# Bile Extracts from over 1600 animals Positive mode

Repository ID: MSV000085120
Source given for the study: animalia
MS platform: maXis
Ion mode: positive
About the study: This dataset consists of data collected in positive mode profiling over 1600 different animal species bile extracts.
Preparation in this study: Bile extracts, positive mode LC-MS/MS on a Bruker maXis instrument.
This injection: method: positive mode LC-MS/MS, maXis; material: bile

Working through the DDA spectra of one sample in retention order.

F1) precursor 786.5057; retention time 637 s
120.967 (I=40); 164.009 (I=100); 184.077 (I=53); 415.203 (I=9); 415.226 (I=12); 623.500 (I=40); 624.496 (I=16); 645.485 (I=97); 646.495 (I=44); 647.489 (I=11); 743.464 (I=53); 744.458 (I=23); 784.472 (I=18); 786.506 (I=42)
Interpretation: The ion is C43H74NNaO8P+. Likely class: Glycerophospholipids.
Peak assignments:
- 164.009 C2H8NNaO4P+
- 743.464 C41H69NaO8P+ loss of C2H5N
- 744.458 C40H68NNaO8P+ loss of C3H6
- 786.506 C43H74NNaO8P+ precursor

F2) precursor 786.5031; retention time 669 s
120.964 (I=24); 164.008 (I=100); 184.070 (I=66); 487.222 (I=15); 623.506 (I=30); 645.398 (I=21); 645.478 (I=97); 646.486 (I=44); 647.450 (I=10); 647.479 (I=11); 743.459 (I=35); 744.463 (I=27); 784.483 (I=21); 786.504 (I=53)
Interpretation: The ion is C43H74NNaO8P+.
Peak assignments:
- 164.008 C2H8NNaO4P+
- 487.222 C25H37NaO6P+
- 645.398 C37H58O7P+
- 743.459 C41H69NaO8P+ loss of C2H5N
- 744.463 C40H68NNaO8P+ loss of C3H6
- 786.504 C43H74NNaO8P+ precursor

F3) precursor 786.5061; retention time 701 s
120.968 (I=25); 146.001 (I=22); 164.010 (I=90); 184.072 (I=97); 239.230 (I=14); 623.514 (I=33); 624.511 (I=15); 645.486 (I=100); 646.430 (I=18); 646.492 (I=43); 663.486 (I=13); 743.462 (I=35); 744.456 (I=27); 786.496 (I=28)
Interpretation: The ion is C43H74NNaO8P+. Likely class: Glycerophospholipids.
Peak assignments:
- 120.968 C2H2O4P+
- 146.001 C4H5NO3P+
- 623.514 C38H72O4P+
- 645.486 C41H66NaO4+
- 743.462 C41H69NaO8P+ loss of C2H5N
- 744.456 C40H68NNaO8P+ loss of C3H6

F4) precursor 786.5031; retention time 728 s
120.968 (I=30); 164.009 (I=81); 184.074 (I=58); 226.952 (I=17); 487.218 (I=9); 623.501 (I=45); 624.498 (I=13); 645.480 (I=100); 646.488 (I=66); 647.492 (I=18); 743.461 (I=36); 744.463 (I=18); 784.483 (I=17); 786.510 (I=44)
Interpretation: The ion is C43H74NNaO8P+. Likely class: Glycerophospholipids.
Peak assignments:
- 120.968 C2H2O4P+
- 164.009 C2H8NNaO4P+
- 743.461 C41H69NaO8P+ loss of C2H5N
- 744.463 C40H68NNaO8P+ loss of C3H6
- 786.510 C43H74NNaO8P+ precursor

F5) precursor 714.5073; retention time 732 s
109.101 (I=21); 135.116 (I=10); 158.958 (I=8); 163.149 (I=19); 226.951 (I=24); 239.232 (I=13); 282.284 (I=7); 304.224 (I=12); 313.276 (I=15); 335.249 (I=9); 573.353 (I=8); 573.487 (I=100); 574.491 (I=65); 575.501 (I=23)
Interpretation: Level 3: PE 34:3 | C39H72NO8P | [M+H]+.
Peak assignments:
- 109.101 C8H13+
- 135.116 C10H15+
- 163.149 C12H19+
- 313.276 C19H37O3+
- 573.353 C30H54O8P+
- 573.487 C37H65O4+
- 574.491 C33H69NO4P+

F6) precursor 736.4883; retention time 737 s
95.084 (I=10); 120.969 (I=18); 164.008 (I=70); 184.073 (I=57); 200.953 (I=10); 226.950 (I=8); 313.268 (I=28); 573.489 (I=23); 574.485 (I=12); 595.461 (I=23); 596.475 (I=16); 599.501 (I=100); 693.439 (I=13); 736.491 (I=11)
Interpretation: The ion is C39H72NNaO8P+. Likely class: Glycerophospholipids. This ion alone may not settle the call.
Peak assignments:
- 120.969 C2H2O4P+
- 164.008 C2H8NNaO4P+
- 596.475 C33H68NNaO4P+
- 599.501 C37H68NaO4+
- 736.491 C39H72NNaO8P+ precursor

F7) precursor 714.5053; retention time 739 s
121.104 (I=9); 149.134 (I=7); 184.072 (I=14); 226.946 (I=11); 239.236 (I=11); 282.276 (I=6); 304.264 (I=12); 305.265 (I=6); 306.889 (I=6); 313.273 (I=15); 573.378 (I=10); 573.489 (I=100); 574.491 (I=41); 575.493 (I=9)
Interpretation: The ion is C39H73NO8P+.
Peak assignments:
- 149.134 C11H17+
- 239.236 C16H31O+
- 304.264 C20H34NO+
- 313.273 C19H37O3+
- 573.489 C37H65O4+
